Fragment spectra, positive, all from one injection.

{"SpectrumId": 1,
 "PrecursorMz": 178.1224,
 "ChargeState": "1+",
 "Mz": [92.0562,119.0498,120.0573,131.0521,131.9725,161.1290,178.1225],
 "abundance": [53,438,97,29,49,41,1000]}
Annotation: Ion formula C11H16NO+; adduct and structure open. RT = 1.9 min.
Peak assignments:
  m/z 178.1225 precursor
  m/z 120.0573 C8H8O+•
  m/z 119.0498 C8H7O+ (C3H9N lost)

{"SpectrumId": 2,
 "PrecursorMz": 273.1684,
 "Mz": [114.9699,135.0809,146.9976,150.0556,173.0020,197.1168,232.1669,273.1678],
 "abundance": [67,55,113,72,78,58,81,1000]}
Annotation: No confident match or formula. RT = 3.1 min

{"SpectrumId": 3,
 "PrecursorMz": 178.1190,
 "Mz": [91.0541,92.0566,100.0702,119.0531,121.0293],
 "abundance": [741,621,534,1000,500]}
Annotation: Not annotated. RT = 3.2 min

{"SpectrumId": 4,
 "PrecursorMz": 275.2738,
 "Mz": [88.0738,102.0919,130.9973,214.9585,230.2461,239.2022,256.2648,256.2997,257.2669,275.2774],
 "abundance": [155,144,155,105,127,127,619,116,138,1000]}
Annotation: Unknown. RT = 5.1 min

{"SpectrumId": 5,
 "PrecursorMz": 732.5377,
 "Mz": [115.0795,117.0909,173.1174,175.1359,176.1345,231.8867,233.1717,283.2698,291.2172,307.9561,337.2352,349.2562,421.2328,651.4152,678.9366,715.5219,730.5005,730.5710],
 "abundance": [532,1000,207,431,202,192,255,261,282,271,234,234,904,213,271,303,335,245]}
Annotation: No annotation. RT = 5.6 min

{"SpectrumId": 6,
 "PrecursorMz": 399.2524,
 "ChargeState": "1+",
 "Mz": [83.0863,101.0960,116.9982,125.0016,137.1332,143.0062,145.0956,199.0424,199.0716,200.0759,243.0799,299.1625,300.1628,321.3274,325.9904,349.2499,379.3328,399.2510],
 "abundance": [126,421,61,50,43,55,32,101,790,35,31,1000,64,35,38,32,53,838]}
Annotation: [M+H]+ of C18H39O7P. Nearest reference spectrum Tri(butoxyethyl)phosphate, P(=O)(OCCOCCCC)(OCCOCCCC)OCCOCCCC; the fit is partial, so an isomer is as likely. RT = 6.4 min.
Peak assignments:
  m/z 399.2510 precursor
  m/z 299.1625 C12H28O6P+
  m/z 199.0716 C6H16O5P+
  m/z 101.0960 C6H13O+
  m/z 83.0863 C6H11+

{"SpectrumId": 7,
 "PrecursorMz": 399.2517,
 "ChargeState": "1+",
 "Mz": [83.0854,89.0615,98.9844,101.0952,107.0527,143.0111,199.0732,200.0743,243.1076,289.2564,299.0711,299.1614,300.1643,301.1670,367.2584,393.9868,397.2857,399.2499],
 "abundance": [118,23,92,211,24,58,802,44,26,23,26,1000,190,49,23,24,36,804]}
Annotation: [M+H]+ of C18H39O7P. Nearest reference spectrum Tri(butoxyethyl)phosphate, CCCCOCCOP(=O)(OCCOCCCC)OCCOCCCC; the fit is partial, so an isomer is as likely. RT = 6.5 min.
Peak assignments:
  m/z 399.2499 precursor
  m/z 299.1614 C12H28O6P+
  m/z 199.0732 C6H16O5P+
  m/z 143.0111 C2H8O5P+
  m/z 101.0952 C6H13O+
  m/z 98.9844 H4O4P+
  m/z 83.0854 C6H11+

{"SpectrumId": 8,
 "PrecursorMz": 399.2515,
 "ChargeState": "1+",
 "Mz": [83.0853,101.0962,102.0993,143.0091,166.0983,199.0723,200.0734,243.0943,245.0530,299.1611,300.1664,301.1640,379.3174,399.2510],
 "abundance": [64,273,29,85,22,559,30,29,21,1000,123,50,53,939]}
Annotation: Tentative: Tri(butoxyethyl)phosphate (C18H39O7P, [M+H]+), C(CCC)OCCOP(=O)(OCCOCCCC)OCCOCCCC, or a close isomer. RT = 6.5 min.
Peak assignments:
  m/z 399.2510 precursor
  m/z 299.1611 C12H28O6P+
  m/z 199.0723 C6H16O5P+
  m/z 143.0091 C2H8O5P+
  m/z 101.0962 C6H13O+
  m/z 83.0853 C6H11+

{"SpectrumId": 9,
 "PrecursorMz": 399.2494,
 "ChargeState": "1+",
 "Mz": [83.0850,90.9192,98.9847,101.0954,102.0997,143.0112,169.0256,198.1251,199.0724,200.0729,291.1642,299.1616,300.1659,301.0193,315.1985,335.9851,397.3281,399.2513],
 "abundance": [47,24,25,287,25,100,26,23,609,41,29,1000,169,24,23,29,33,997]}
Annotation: Formula C18H39O7P, ion [M+H]+. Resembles Tri(butoxyethyl)phosphate (CCCCOCCOP(=O)(OCCOCCCC)OCCOCCCC) but not peak for peak; possibly an isomer. RT = 6.6 min.
Peak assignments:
  m/z 399.2513 precursor
  m/z 299.1616 C12H28O6P+
  m/z 199.0724 C6H16O5P+
  m/z 101.0954 C6H13O+
  m/z 98.9847 H4O4P+
  m/z 83.0850 C6H11+

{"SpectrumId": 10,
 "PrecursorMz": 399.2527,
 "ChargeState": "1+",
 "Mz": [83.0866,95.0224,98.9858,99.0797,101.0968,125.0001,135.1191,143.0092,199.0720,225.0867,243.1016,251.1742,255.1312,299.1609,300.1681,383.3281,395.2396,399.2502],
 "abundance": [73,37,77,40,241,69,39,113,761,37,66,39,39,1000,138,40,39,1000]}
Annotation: Level 3: C18H39O7P | [M+H]+ | Tri(butoxyethyl)phosphate or isomer | C(COCCCC)OP(=O)(OCCOCCCC)OCCOCCCC. RT = 6.6 min.
Peak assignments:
  m/z 399.2502 precursor
  m/z 299.1609 C12H28O6P+
  m/z 199.0720 C6H16O5P+
  m/z 143.0092 C2H8O5P+
  m/z 125.0001 C2H6O4P+
  m/z 101.0968 C6H13O+

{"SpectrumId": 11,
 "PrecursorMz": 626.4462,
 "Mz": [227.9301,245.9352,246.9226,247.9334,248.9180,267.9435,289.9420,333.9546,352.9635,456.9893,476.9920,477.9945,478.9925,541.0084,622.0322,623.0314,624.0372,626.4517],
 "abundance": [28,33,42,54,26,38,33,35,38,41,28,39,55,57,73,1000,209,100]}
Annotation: No confident match or formula. RT = 6.7 min

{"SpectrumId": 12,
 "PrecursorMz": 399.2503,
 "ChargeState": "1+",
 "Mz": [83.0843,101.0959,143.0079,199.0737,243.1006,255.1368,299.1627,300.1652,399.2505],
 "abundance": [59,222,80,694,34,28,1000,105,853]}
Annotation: Neutral formula C18H39O7P ([M+H]+); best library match Tri(butoxyethyl)phosphate, SMILES C(C)CCOCCOP(=O)(OCCOCCCC)OCCOCCCC. RT = 6.8 min.
Peak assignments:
  m/z 399.2505 precursor
  m/z 299.1627 C12H28O6P+ (piece *OP(=O)(OCCOCCCC)OCCOCCCC)
  m/z 101.0959 C6H13O+ (piece *CCOCCCC)
  m/z 83.0843 C6H11+

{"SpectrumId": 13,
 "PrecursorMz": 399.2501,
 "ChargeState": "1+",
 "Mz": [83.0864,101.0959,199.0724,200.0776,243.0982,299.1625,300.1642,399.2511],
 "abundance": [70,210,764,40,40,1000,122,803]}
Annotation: C18H39O7P, seen as [M+H]+. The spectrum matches Tri(butoxyethyl)phosphate, CCCCOCCOP(=O)(OCCOCCCC)OCCOCCCC (MSI level 2). Isomers are not excluded. RT = 7.0 min.
Peak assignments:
  m/z 399.2511 precursor
  m/z 299.1625 C12H28O6P+ (piece *OP(=O)(OCCOCCCC)OCCOCCCC)
  m/z 243.0982 C8H20O6P+
  m/z 199.0724 C6H16O5P+
  m/z 101.0959 C6H13O+ (piece *CCOCCCC)

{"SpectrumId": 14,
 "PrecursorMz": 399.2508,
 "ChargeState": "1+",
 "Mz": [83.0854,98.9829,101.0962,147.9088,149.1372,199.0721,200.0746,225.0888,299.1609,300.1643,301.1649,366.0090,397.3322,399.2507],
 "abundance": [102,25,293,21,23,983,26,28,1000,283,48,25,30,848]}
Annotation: Level 3: C18H39O7P | [M+H]+ | Tri(butoxyethyl)phosphate or isomer | CCCCOCCOP(=O)(OCCOCCCC)OCCOCCCC. RT = 7.0 min.
Peak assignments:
  m/z 399.2507 precursor
  m/z 299.1609 C12H28O6P+
  m/z 225.0888 C8H18O5P+
  m/z 199.0721 C6H16O5P+
  m/z 101.0962 C6H13O+
  m/z 83.0854 C6H11+

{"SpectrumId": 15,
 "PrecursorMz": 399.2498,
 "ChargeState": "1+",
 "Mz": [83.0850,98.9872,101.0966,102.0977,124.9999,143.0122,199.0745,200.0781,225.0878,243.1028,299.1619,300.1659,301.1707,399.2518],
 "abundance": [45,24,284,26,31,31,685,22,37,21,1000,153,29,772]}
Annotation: Level 2: Tri(butoxyethyl)phosphate | C18H39O7P | [M+H]+ | CCCCOCCOP(=O)(OCCOCCCC)OCCOCCCC. RT = 7.1 min.
Peak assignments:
  m/z 399.2518 precursor
  m/z 299.1619 C12H28O6P+ (piece *OP(=O)(OCCOCCCC)OCCOCCCC)
  m/z 225.0878 C8H18O5P+
  m/z 124.9999 C2H6O4P+
  m/z 101.0966 C6H13O+ (piece *CCOCCCC)
  m/z 83.0850 C6H11+

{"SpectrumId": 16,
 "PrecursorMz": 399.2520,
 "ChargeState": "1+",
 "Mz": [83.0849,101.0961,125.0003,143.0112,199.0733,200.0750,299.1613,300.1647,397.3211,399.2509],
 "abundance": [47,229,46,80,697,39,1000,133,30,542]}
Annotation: [M+H]+ of Tri(butoxyethyl)phosphate (C18H39O7P); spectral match. CCCCOCCOP(=O)(OCCOCCCC)OCCOCCCC Regioisomers cannot be ruled out by MS2. RT = 7.1 min.
Peak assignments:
  m/z 399.2509 precursor
  m/z 299.1613 C12H28O6P+ (piece *OP(=O)(OCCOCCCC)OCCOCCCC)
  m/z 199.0733 C6H16O5P+
  m/z 125.0003 C2H6O4P+
  m/z 101.0961 C6H13O+ (piece *CCOCCCC)
  m/z 83.0849 C6H11+

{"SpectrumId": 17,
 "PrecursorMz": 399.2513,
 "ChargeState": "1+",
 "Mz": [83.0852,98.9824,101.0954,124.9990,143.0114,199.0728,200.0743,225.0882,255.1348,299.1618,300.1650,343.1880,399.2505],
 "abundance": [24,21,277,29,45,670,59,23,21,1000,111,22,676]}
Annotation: C18H39O7P, seen as [M+H]+. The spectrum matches Tri(butoxyethyl)phosphate, CCCCOCCOP(=O)(OCCOCCCC)OCCOCCCC (MSI level 2). Isomers are not excluded. RT = 7.2 min.
Peak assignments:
  m/z 399.2505 precursor
  m/z 299.1618 C12H28O6P+ (piece *OP(=O)(OCCOCCCC)OCCOCCCC)
  m/z 255.1348 C10H24O5P+
  m/z 225.0882 C8H18O5P+
  m/z 199.0728 C6H16O5P+
  m/z 124.9990 C2H6O4P+
  m/z 101.0954 C6H13O+ (piece *CCOCCCC)
  m/z 83.0852 C6H11+

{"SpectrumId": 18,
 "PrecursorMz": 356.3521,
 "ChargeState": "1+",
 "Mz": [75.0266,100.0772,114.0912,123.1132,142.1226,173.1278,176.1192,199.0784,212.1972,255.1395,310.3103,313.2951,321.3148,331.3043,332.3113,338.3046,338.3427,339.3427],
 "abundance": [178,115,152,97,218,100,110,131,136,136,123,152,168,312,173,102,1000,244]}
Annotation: Ion formula C22H46NO2+; adduct and structure open. RT = 7.2 min.
Candidates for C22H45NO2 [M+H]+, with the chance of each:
  6-(hexadecylamino)hexanoic acid, CCCCCCCCCCCCCCCCNCCCCCC(=O)O 0.05
  N-butyl-12-hydroxyoctadecanamide, CCCCCCC(O)CCCCCCCCCCC(=O)NCCCC 0.05
  none of these 0.90
Peak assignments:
  m/z 338.3427 C22H44NO+ (H2O lost)
  m/z 321.3148 C22H41O+ (H2O + NH3 lost)
  m/z 310.3103 C20H40NO+ (C2H6O lost)
  m/z 142.1226 C8H16NO+
  m/z 114.0912 C6H12NO+

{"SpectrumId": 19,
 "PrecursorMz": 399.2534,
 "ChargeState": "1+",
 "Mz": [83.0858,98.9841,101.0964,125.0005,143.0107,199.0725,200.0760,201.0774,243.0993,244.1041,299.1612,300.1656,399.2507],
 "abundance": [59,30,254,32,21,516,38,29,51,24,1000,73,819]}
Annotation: Neutral formula C18H39O7P ([M+H]+); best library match Tri(butoxyethyl)phosphate, SMILES CCCCOCCOP(=O)(OCCOCCCC)OCCOCCCC. Stereochemistry is not determined. RT = 7.2 min.
Peak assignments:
  m/z 399.2507 precursor
  m/z 299.1612 C12H28O6P+ (piece *OP(=O)(OCCOCCCC)OCCOCCCC)
  m/z 243.0993 C8H20O6P+
  m/z 199.0725 C6H16O5P+
  m/z 143.0107 C2H8O5P+
  m/z 125.0005 C2H6O4P+
  m/z 101.0964 C6H13O+ (piece *CCOCCCC)
  m/z 98.9841 H4O4P+
  m/z 83.0858 C6H11+

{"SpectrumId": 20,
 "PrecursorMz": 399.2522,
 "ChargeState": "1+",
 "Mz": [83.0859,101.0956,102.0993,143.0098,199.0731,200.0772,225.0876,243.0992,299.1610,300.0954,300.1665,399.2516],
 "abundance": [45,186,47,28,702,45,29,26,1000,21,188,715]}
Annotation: Tri(butoxyethyl)phosphate, C18H39O7P, [M+H]+, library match (level 2). SMILES C(COP(=O)(OCCOCCCC)OCCOCCCC)OCCCC. RT = 7.2 min.
Peak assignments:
  m/z 399.2516 precursor
  m/z 299.1610 C12H28O6P+ (piece *OP(=O)(OCCOCCCC)OCCOCCCC)
  m/z 243.0992 C8H20O6P+
  m/z 225.0876 C8H18O5P+
  m/z 199.0731 C6H16O5P+
  m/z 143.0098 C2H8O5P+
  m/z 101.0956 C6H13O+ (piece *CCOCCCC)
  m/z 83.0859 C6H11+

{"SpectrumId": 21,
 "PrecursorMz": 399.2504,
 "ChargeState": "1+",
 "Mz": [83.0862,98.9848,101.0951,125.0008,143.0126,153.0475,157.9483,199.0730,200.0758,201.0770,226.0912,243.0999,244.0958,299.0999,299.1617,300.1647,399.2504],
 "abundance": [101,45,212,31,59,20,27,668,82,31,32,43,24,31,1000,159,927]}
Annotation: Tentative: Tri(butoxyethyl)phosphate (C18H39O7P, [M+H]+), CCCCOCCOP(=O)(OCCOCCCC)OCCOCCCC, or a close isomer. RT = 7.3 min.
Peak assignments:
  m/z 399.2504 precursor
  m/z 299.1617 C12H28O6P+
  m/z 243.0999 C8H20O6P+
  m/z 199.0730 C6H16O5P+
  m/z 101.0951 C6H13O+
  m/z 98.9848 H4O4P+
  m/z 83.0862 C6H11+

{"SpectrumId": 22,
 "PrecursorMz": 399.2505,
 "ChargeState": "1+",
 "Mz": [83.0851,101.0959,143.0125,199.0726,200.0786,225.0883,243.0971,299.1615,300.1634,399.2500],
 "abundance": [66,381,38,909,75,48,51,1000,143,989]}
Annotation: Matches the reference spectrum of Tri(butoxyethyl)phosphate. Formula C18H39O7P, ion [M+H]+, structure CCCCOCCOP(=O)(OCCOCCCC)OCCOCCCC. A positional isomer or stereoisomer could give the same spectrum. RT = 7.3 min.
Peak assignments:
  m/z 399.2500 precursor
  m/z 299.1615 C12H28O6P+ (piece *OP(=O)(OCCOCCCC)OCCOCCCC)
  m/z 225.0883 C8H18O5P+
  m/z 199.0726 C6H16O5P+
  m/z 101.0959 C6H13O+ (piece *CCOCCCC)
  m/z 83.0851 C6H11+

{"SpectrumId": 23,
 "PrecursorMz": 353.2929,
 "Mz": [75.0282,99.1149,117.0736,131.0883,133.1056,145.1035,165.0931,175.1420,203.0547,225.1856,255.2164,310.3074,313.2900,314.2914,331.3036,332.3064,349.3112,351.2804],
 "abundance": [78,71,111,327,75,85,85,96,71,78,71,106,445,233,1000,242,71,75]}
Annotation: No confident match or formula. RT = 7.3 min

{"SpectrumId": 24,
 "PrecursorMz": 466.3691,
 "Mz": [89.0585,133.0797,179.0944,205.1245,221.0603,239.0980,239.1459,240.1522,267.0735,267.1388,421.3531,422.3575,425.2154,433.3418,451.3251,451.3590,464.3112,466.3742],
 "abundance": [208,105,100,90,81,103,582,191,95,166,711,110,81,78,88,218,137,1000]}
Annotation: Unassigned. RT = 7.4 min

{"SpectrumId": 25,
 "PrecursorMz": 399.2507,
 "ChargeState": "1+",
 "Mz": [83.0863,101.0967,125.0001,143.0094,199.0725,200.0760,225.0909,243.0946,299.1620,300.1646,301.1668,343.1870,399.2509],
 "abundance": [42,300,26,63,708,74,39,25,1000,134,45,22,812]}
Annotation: C18H39O7P, seen as [M+H]+. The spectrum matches Tri(butoxyethyl)phosphate, CCCCOCCOP(=O)(OCCOCCCC)OCCOCCCC (MSI level 2). RT = 7.4 min.
Peak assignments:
  m/z 399.2509 precursor
  m/z 299.1620 C12H28O6P+ (piece *OP(=O)(OCCOCCCC)OCCOCCCC)
  m/z 199.0725 C6H16O5P+
  m/z 143.0094 C2H8O5P+
  m/z 125.0001 C2H6O4P+
  m/z 101.0967 C6H13O+ (piece *CCOCCCC)
  m/z 83.0863 C6H11+

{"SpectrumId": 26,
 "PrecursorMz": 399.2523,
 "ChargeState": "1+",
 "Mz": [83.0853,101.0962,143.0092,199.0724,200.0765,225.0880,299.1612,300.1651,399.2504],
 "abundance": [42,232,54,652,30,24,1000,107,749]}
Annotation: Neutral formula C18H39O7P ([M+H]+); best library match Tri(butoxyethyl)phosphate, SMILES CCCCOCCOP(=O)(OCCOCCCC)OCCOCCCC. Regioisomers cannot be ruled out by MS2. RT = 7.5 min.
Peak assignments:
  m/z 399.2504 precursor
  m/z 299.1612 C12H28O6P+ (piece *OP(=O)(OCCOCCCC)OCCOCCCC)
  m/z 225.0880 C8H18O5P+
  m/z 199.0724 C6H16O5P+
  m/z 143.0092 C2H8O5P+
  m/z 101.0962 C6H13O+ (piece *CCOCCCC)
  m/z 83.0853 C6H11+

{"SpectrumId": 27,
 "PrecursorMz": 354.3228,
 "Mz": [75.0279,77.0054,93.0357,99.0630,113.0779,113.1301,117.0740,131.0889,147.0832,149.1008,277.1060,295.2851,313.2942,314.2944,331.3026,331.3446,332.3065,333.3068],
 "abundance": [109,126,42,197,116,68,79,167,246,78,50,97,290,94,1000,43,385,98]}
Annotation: Unassigned. RT = 7.5 min

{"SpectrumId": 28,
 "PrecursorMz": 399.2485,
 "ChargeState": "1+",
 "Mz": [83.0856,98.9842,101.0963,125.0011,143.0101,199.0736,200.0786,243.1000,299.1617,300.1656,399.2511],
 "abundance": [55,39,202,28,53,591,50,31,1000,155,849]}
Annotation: Level 2: Tri(butoxyethyl)phosphate | C18H39O7P | [M+H]+ | CCCCOCCOP(=O)(OCCOCCCC)OCCOCCCC. RT = 7.6 min.
Peak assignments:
  m/z 399.2511 precursor
  m/z 299.1617 C12H28O6P+ (piece *OP(=O)(OCCOCCCC)OCCOCCCC)
  m/z 243.1000 C8H20O6P+
  m/z 199.0736 C6H16O5P+
  m/z 143.0101 C2H8O5P+
  m/z 101.0963 C6H13O+ (piece *CCOCCCC)
  m/z 98.9842 H4O4P+
  m/z 83.0856 C6H11+

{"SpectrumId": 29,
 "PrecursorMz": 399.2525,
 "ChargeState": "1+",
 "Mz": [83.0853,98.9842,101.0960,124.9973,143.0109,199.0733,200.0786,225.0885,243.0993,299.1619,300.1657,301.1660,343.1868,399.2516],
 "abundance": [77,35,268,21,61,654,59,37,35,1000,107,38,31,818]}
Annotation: Neutral formula C18H39O7P ([M+H]+); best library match Tri(butoxyethyl)phosphate, SMILES CCCCOCCOP(=O)(OCCOCCCC)OCCOCCCC. RT = 7.6 min.
Peak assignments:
  m/z 399.2516 precursor
  m/z 299.1619 C12H28O6P+ (piece *OP(=O)(OCCOCCCC)OCCOCCCC)
  m/z 243.0993 C8H20O6P+
  m/z 225.0885 C8H18O5P+
  m/z 199.0733 C6H16O5P+
  m/z 143.0109 C2H8O5P+
  m/z 101.0960 C6H13O+ (piece *CCOCCCC)
  m/z 98.9842 H4O4P+
  m/z 83.0853 C6H11+

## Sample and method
Mass spectrometer: maXis
Study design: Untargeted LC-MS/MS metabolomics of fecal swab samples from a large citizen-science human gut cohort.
Run type: blank
Data set: AmericanGut3K dataset
